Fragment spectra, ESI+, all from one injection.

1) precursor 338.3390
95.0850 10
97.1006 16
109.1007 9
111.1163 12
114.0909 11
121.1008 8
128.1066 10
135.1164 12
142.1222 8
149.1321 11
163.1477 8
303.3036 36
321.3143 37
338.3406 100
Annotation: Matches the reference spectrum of FA 22:1 amide: C22H43NO, ion [M+H]+. Double-bond position and branching are not determined. RT = 2260 s.
Assigned peaks: 97.1006 C7H13+; 109.1007 C8H13+; 111.1163 C8H15+; 114.0909 C6H12NO+; 121.1008 C9H13+; 128.1066 C7H14NO+; 135.1164 C10H15+; 142.1222 C8H16NO+ loss of C14H28; 149.1321 C11H17+ loss of C11H27NO; 163.1477 C12H19+ loss of C10H25NO; 303.3036 C22H39+ loss of H2O + NH3; 321.3143 C22H41O+ loss of NH3; 338.3406 C22H44NO+ (precursor)

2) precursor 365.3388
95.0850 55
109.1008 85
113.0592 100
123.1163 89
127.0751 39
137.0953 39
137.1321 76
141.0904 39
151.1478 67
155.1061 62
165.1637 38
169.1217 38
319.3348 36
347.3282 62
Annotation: Composition C24H45O2+; not identified further. RT = 2179 s.
Assigned peaks: 95.0850 C7H11+; 109.1008 C8H13+; 113.0592 C6H9O2+; 123.1163 C9H15+; 127.0751 C7H11O2+; 137.0953 C9H13O+; 137.1321 C10H17+; 141.0904 C8H13O2+; 151.1478 C11H19+; 155.1061 C9H15O2+; 165.1637 C12H21+; 169.1217 C10H17O2+ loss of C14H28; 319.3348 C23H43+ loss of CH2O2; 347.3282 C24H43O+ loss of H2O

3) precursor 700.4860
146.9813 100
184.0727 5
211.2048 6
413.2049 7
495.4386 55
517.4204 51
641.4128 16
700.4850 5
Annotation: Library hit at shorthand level: PC 28:0 | C36H72NO8P | [M+Na]+. Belongs to phosphatidylcholine. RT = 2730 s.
Assigned peaks: 146.9813 C2H5NaO4P+; 211.2048 C14H27O+; 413.2049 C19H35NaO6P+; 517.4204 C31H58NaO4+ loss of C5H14NO4P; 700.4850 C36H72NNaO8P+ (precursor)

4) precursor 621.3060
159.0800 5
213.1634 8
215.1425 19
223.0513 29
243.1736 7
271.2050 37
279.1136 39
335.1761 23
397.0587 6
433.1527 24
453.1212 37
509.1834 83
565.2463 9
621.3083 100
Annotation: Ion C33H51O7P2+, likely [M+H]+ of C33H50O7P2; structure open. Class: Benzene and substituted derivatives. RT = 2285 s.
Ranked candidates for C33H50O7P2 [M+H]+: CC(C)(C)c1ccc(OP2OCC3(CO2)COP(=O)(Oc2ccc(C(C)(C)C)cc2C(C)(C)C)OC3)c(C(C)(C)C)c1 30%; CC(C)(C)c1ccc(OP2(=O)OCC3(CO2)COP(=O)(c2ccc(C(C)(C)C)cc2C(C)(C)C)OC3)c(C(C)(C)C)c1 (in silico) 4%; something else 66%
Assigned peaks: 159.0800 C11H11O+; 213.1634 C16H21+; 215.1425 C15H19O+; 223.0513 C11H12O3P+; 243.1736 C17H23O+; 271.2050 C19H27O+; 279.1136 C15H20O3P+; 335.1761 C19H28O3P+; 397.0587 C17H19O7P2+; 433.1527 C19H31O7P2+ loss of C14H20; 453.1212 C21H27O7P2+ loss of C12H24; 509.1834 C25H35O7P2+ loss of C8H16; 565.2463 C29H43O7P2+ loss of C4H8; 621.3083 C33H51O7P2+ (precursor)

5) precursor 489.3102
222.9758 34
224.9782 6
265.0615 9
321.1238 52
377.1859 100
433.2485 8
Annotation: Ion C29H46O4P+, likely [M+H]+ of C29H45O4P; structure open. Class: Organic phosphoric acids and derivatives. RT = 1893 s.
Ranked candidates for C29H45O4P [M+H]+: bis(2,4-ditert-butylphenyl) methyl phosphate, COP(=O)(Oc1ccc(C(C)(C)C)cc1C(C)(C)C)Oc1ccc(C(C)(C)C)cc1C(C)(C)C 30%; Cc1cc(C(C)(C)C)c(OP(=O)(O)Oc2ccc(C(C)(C)C)cc2C(C)(C)C)c(C(C)(C)C)c1 (in silico) 8%; something else 62%
Assigned peaks: 265.0615 C13H14O4P+; 321.1238 C17H22O4P+ loss of C12H24; 377.1859 C21H30O4P+ loss of C8H16; 433.2485 C25H38O4P+ loss of C4H8

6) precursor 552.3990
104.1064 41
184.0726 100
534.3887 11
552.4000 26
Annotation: Lipid: LPC 20:0 (C28H58NO7P, [M+H]+). Branching and the place of the chain on the backbone are not determined. RT = 1746 s.
Assigned peaks: 104.1064 C5H14NO+; 184.0726 C5H15NO4P+; 534.3887 C28H57NO6P+ loss of H2O; 552.4000 C28H59NO7P+ (precursor)

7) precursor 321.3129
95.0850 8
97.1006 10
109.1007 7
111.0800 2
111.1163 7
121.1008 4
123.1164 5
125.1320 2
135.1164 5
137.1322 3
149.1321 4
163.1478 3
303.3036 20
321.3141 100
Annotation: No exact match. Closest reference: Lactobacillic acid, CCCCCCC1CC1CCCCCCCCCC(=O)O ([M+H-H2O]+ 279.2682), shifted by +42.0470 (+C3H6). That gives C22H41O+. RT = 2271 s.
Assigned peaks: 95.0850 C7H11+; 97.1006 C7H13+; 109.1007 C8H13+; 111.0800 C7H11O+; 111.1163 C8H15+; 121.1008 C9H13+; 123.1164 C9H15+ loss of C13H26O; 125.1320 C9H17+ loss of C13H24O; 135.1164 C10H15+ loss of C12H26O; 137.1322 C10H17+ loss of C12H24O; 149.1321 C11H17+ loss of C11H24O; 163.1478 C12H19+ loss of C10H22O; 303.3036 C22H39+ loss of H2O; 321.3141 C22H41O+ (precursor)

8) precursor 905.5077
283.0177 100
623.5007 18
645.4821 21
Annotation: [M+Na]+ of PI 38:6, C47H79O13P. RT = 2623 s.
Assigned peaks: 283.0177 C6H13NaO9P+

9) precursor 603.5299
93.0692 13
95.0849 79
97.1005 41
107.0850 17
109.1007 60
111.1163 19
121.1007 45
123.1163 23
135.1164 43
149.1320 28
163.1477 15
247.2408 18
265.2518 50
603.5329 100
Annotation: Ion C39H71O4+, likely [M+H-H2O]+ of C39H72O5; structure open. RT = 2964 s.
Assigned peaks: 93.0692 C7H9+; 95.0849 C7H11+; 97.1005 C7H13+; 107.0850 C8H11+; 109.1007 C8H13+; 111.1163 C8H15+; 121.1007 C9H13+; 123.1163 C9H15+; 135.1164 C10H15+; 149.1320 C11H17+; 163.1477 C12H19+; 247.2408 C18H31+; 265.2518 C18H33O+; 603.5329 C39H71O4+ (precursor)

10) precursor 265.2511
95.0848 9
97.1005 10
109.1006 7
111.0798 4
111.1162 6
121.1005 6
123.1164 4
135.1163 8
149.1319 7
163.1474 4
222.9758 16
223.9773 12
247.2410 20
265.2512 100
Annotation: Composition C18H33O+; not identified further. Class: Fatty Acyls. RT = 1756 s.
Assigned peaks: 95.0848 C7H11+ loss of C11H22O; 97.1005 C7H13+ loss of C11H20O; 109.1006 C8H13+ loss of C10H20O; 111.0798 C7H11O+ loss of C11H22; 111.1162 C8H15+ loss of C10H18O; 121.1005 C9H13+ loss of C9H20O; 123.1164 C9H15+ loss of C9H18O; 135.1163 C10H15+ loss of C8H18O; 149.1319 C11H17+ loss of C7H16O; 163.1474 C12H19+ loss of C6H14O; 247.2410 C18H31+ loss of H2O; 265.2512 C18H33O+ (precursor)

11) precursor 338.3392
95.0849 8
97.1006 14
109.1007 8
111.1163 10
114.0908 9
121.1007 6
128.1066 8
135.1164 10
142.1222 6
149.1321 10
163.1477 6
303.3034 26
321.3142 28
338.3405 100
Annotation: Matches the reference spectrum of FA 22:1 amide: C22H43NO, ion [M+H]+. RT = 2384 s.
Assigned peaks: 97.1006 C7H13+; 109.1007 C8H13+; 111.1163 C8H15+; 114.0908 C6H12NO+; 121.1007 C9H13+; 128.1066 C7H14NO+; 135.1164 C10H15+; 142.1222 C8H16NO+ loss of C14H28; 149.1321 C11H17+ loss of C11H27NO; 163.1477 C12H19+ loss of C10H25NO; 303.3034 C22H39+ loss of H2O + NH3; 321.3142 C22H41O+ loss of NH3; 338.3405 C22H44NO+ (precursor)

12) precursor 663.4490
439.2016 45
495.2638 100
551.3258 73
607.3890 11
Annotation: C42H63O4P, seen as [M+H]+. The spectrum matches Tris(2,4-di-tert-butylphenyl)phosphate, CC(C)(C)c1ccc(OP(=O)(Oc2ccc(C(C)(C)C)cc2C(C)(C)C)Oc2ccc(C(C)(C)C)cc2C(C)(C)C)c(C(C)(C)C)c1 (MSI level 2). RT = 2079 s.
Assigned peaks: 439.2016 C26H32O4P+; 495.2638 C30H40O4P+ loss of C12H24; 551.3258 C34H48O4P+ loss of C8H16; 607.3890 C38H56O4P+ loss of C4H8

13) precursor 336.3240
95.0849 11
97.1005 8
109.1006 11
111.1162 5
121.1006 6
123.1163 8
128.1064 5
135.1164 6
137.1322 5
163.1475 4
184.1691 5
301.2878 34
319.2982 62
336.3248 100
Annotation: Composition C22H42NO+; not identified further. RT = 1926 s.
Assigned peaks: 95.0849 C7H11+; 97.1005 C7H13+; 109.1006 C8H13+; 111.1162 C8H15+; 121.1006 C9H13+; 123.1163 C9H15+; 128.1064 C7H14NO+; 135.1164 C10H15+; 137.1322 C10H17+ loss of C12H25NO; 163.1475 C12H19+ loss of C10H23NO; 184.1691 C11H22NO+ loss of C11H20; 301.2878 C22H37+ loss of H2O + NH3; 319.2982 C22H39O+ loss of NH3; 336.3248 C22H42NO+ (precursor)

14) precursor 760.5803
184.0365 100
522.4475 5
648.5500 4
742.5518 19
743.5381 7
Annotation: Composition C42H83NO8P+; not identified further. Class: Glycerophospholipids. RT = 2403 s.
Assigned peaks: 184.0365 C4H11NO5P+

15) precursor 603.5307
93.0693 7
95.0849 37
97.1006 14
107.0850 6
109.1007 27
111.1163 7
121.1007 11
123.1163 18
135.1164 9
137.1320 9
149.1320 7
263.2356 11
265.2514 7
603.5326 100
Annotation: Ion C39H71O4+, likely [M+H-H2O]+ of C39H72O5; structure open. Class: Glycerolipids. RT = 3029 s.
Assigned peaks: 93.0693 C7H9+; 95.0849 C7H11+; 97.1006 C7H13+; 107.0850 C8H11+; 109.1007 C8H13+; 111.1163 C8H15+; 121.1007 C9H13+; 123.1163 C9H15+; 135.1164 C10H15+; 137.1320 C10H17+; 149.1320 C11H17+; 263.2356 C18H31O+; 265.2514 C18H33O+; 603.5326 C39H71O4+ (precursor)

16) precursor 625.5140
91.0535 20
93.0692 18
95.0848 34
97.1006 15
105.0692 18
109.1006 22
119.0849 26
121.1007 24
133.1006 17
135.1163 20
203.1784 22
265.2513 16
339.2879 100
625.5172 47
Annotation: Ion C41H69O4+, likely [M+H-H2O]+ of C41H70O5; structure open. RT = 2791 s.
Assigned peaks: 91.0535 C7H7+; 93.0692 C7H9+; 95.0848 C7H11+; 97.1006 C7H13+; 105.0692 C8H9+; 109.1006 C8H13+; 119.0849 C9H11+; 121.1007 C9H13+; 133.1006 C10H13+; 135.1163 C10H15+; 203.1784 C15H23+; 265.2513 C18H33O+; 339.2879 C21H39O3+; 625.5172 C41H69O4+ (precursor)

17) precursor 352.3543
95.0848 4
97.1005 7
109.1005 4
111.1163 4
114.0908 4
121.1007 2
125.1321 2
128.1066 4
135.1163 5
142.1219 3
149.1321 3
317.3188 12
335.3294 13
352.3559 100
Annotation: Ion C23H46NO+, likely [M+H]+ of C23H45NO; structure open. RT = 2544 s.
Assigned peaks: 95.0848 C7H11+; 97.1005 C7H13+; 109.1005 C8H13+; 111.1163 C8H15+; 114.0908 C6H12NO+; 121.1007 C9H13+; 125.1321 C9H17+; 128.1066 C7H14NO+; 135.1163 C10H15+; 142.1219 C8H16NO+; 149.1321 C11H17+; 317.3188 C23H41+ loss of H2O + NH3; 335.3294 C23H43O+ loss of NH3; 352.3559 C23H46NO+ (precursor)

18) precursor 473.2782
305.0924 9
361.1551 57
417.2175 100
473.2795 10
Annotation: Ion C28H42O4P+, likely [M+H]+ of C28H41O4P; structure open. Class: Organic phosphoric acids and derivatives. RT = 1726 s.
Ranked candidates for C28H41O4P [M+H]+: CC(C)(C)c1cc2c(c(C(C)(C)C)c1)OP(=O)(O)Oc1c-2cc(C(C)(C)C)cc1C(C)(C)C 49%; CCCc1cc2c(c(C(C)(C)C)c1)OP(=O)(O)Oc1c(cc(CCC)cc1C(C)(C)C)CC2 3%; something else 48%
Assigned peaks: 305.0924 C16H18O4P+ loss of C12H24; 361.1551 C20H26O4P+ loss of C8H16; 417.2175 C24H34O4P+ loss of C4H8; 473.2795 C28H42O4P+ (precursor)

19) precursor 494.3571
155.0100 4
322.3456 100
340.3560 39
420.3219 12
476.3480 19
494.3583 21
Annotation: [M+H]+ of LPE O-20:1, C25H52NO6P; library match, given at the level the spectrum supports. The chain is known only by its carbons and double bonds. RT = 2010 s.
Assigned peaks: 155.0100 C3H8O5P+; 322.3456 C22H44N+ loss of C3H9O6P; 476.3480 C25H51NO5P+ loss of H2O; 494.3583 C25H53NO6P+ (precursor)

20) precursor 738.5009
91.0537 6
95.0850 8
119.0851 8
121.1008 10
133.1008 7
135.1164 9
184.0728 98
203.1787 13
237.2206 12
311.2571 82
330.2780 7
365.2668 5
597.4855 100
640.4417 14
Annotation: Composition C41H73NO8P+; not identified further. Class: Glycerophospholipids. RT = 3014 s.
Assigned peaks: 91.0537 C7H7+; 95.0850 C7H11+; 119.0851 C9H11+; 121.1008 C9H13+; 133.1008 C10H13+; 135.1164 C10H15+; 184.0728 C5H15NO4P+; 203.1787 C15H23+; 237.2206 C16H29O+; 311.2571 C19H35O3+; 330.2780 C22H36NO+; 365.2668 C22H37O4+; 597.4855 C39H65O4+ loss of C2H8NO4P; 640.4417 C36H65O7P+•

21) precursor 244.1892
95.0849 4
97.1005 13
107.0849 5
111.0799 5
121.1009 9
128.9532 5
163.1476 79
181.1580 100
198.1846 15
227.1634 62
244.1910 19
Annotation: Composition C13H26NO3+; not identified further. RT = 1696 s.
Assigned peaks: 95.0849 C7H11+ loss of C6H15NO3; 97.1005 C7H13+ loss of C6H13NO3; 107.0849 C8H11+ loss of C5H15NO3; 111.0799 C7H11O+ loss of C6H15NO2; 121.1009 C9H13+ loss of C4H13NO3; 163.1476 C12H19+ loss of CH7NO3; 181.1580 C12H21O+ loss of CH5NO2; 198.1846 C12H24NO+ loss of CH2O2; 227.1634 C13H23O3+ loss of NH3; 244.1910 C13H26NO3+ (precursor)

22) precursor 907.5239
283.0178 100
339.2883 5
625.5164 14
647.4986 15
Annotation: Ion C47H81NaO13P+, likely [M+Na]+ of C47H81O13P; structure open. Class: Glycerophospholipids. RT = 2739 s.
Assigned peaks: 283.0178 C6H13NaO9P+; 339.2883 C21H39O3+

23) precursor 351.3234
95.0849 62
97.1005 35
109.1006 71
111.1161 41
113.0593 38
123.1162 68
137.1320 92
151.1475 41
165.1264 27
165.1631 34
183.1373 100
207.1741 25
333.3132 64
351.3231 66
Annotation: Composition C23H43O2+; not identified further. RT = 2037 s.
Assigned peaks: 95.0849 C7H11+; 97.1005 C7H13+; 109.1006 C8H13+; 111.1161 C8H15+; 113.0593 C6H9O2+; 123.1162 C9H15+; 137.1320 C10H17+; 151.1475 C11H19+; 165.1264 C11H17O+ loss of C12H26O; 165.1631 C12H21+ loss of C11H22O2; 183.1373 C11H19O2+ loss of C12H24; 207.1741 C14H23O+ loss of C9H20O; 333.3132 C23H41O+ loss of H2O; 351.3231 C23H43O2+ (precursor)

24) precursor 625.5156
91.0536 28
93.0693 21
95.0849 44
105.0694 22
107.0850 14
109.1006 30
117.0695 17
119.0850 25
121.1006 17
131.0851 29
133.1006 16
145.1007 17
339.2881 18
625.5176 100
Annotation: Ion C41H69O4+, likely [M+H-H2O]+ of C41H70O5; structure open. Class: Glycerolipids. RT = 2727 s.
Assigned peaks: 91.0536 C7H7+; 93.0693 C7H9+; 95.0849 C7H11+; 105.0694 C8H9+; 107.0850 C8H11+; 109.1006 C8H13+; 117.0695 C9H9+; 119.0850 C9H11+; 121.1006 C9H13+; 131.0851 C10H11+; 133.1006 C10H13+; 145.1007 C11H13+; 339.2881 C21H39O3+; 625.5176 C41H69O4+ (precursor)

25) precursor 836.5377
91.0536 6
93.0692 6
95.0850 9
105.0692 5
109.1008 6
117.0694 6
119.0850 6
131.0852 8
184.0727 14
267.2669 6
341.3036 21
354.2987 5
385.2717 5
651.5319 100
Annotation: Lipid: PS 40:6 (C46H78NO10P, [M+H]+). Sum composition; the individual chains are not resolved. RT = 3031 s.
Assigned peaks: 91.0536 C7H7+; 93.0692 C7H9+; 95.0850 C7H11+; 105.0692 C8H9+; 109.1008 C8H13+; 117.0694 C9H9+; 119.0850 C9H11+; 131.0852 C10H11+; 267.2669 C18H35O+; 341.3036 C21H41O3+; 354.2987 C21H40NO3+

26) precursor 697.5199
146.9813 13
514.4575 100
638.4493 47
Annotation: [M+Na]+ of SM 32:1;O2, C37H75N2O6P. RT = 2670 s.
Assigned peaks: 146.9813 C2H5NaO4P+; 514.4575 C32H61NNaO2+ loss of C5H14NO4P; 638.4493 C34H66NNaO6P+ loss of C3H9N

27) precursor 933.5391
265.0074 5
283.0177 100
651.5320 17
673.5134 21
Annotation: [M+Na]+ of PI 40:6, C49H83O13P. RT = 2976 s.
Assigned peaks: 265.0074 C6H11NaO8P+; 283.0177 C6H13NaO9P+

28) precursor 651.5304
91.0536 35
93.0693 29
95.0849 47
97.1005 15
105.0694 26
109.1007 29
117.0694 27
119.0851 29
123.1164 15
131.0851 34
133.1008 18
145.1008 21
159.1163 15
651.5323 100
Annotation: Ion C43H71O4+, likely [M+H-H2O]+ of C43H72O5; structure open. Class: Glycerolipids. RT = 2968 s.
Assigned peaks: 91.0536 C7H7+; 93.0693 C7H9+; 95.0849 C7H11+; 97.1005 C7H13+; 105.0694 C8H9+; 109.1007 C8H13+; 117.0694 C9H9+; 119.0851 C9H11+; 123.1164 C9H15+; 131.0851 C10H11+; 133.1008 C10H13+; 145.1008 C11H13+; 159.1163 C12H15+; 651.5323 C43H71O4+ (precursor)

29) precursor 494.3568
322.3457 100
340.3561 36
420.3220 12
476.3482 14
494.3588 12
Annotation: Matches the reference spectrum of LPE O-20:1: C25H52NO6P, ion [M+H]+. (ether lysophosphatidylethanolamine). RT = 1952 s.
Assigned peaks: 322.3457 C22H44N+ loss of C3H9O6P; 476.3482 C25H51NO5P+ loss of H2O; 494.3588 C25H53NO6P+ (precursor)

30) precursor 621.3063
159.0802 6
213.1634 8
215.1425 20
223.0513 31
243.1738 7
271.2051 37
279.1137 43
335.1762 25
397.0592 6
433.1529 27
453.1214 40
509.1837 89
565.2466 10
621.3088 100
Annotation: Ion C33H51O7P2+, likely [M+H]+ of C33H50O7P2; structure open. RT = 2220 s.
Ranked candidates for C33H50O7P2 [M+H]+: CC(C)(C)c1ccc(OP2OCC3(CO2)COP(=O)(Oc2ccc(C(C)(C)C)cc2C(C)(C)C)OC3)c(C(C)(C)C)c1 30%; CC(C)(C)c1ccc(OP2(=O)OCC3(CO2)COP(=O)(c2ccc(C(C)(C)C)cc2C(C)(C)C)OC3)c(C(C)(C)C)c1 (in silico) 4%; something else 66%
Assigned peaks: 159.0802 C11H11O+; 213.1634 C16H21+; 215.1425 C15H19O+; 223.0513 C11H12O3P+; 243.1738 C17H23O+; 271.2051 C19H27O+; 279.1137 C15H20O3P+; 335.1762 C19H28O3P+; 397.0592 C17H19O7P2+; 433.1529 C19H31O7P2+ loss of C14H20; 453.1214 C21H27O7P2+ loss of C12H24; 509.1837 C25H35O7P2+ loss of C8H16; 565.2466 C29H43O7P2+ loss of C4H8; 621.3088 C33H51O7P2+ (precursor)

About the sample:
Organism or sample type: Homo sapiens
Acquired on: LTQ Orbitrap Velos
Run details: method: lipidomics, positive mode; material: Calu-3 2B4 cells; time: 7 hours; treatment: mock infection
Project: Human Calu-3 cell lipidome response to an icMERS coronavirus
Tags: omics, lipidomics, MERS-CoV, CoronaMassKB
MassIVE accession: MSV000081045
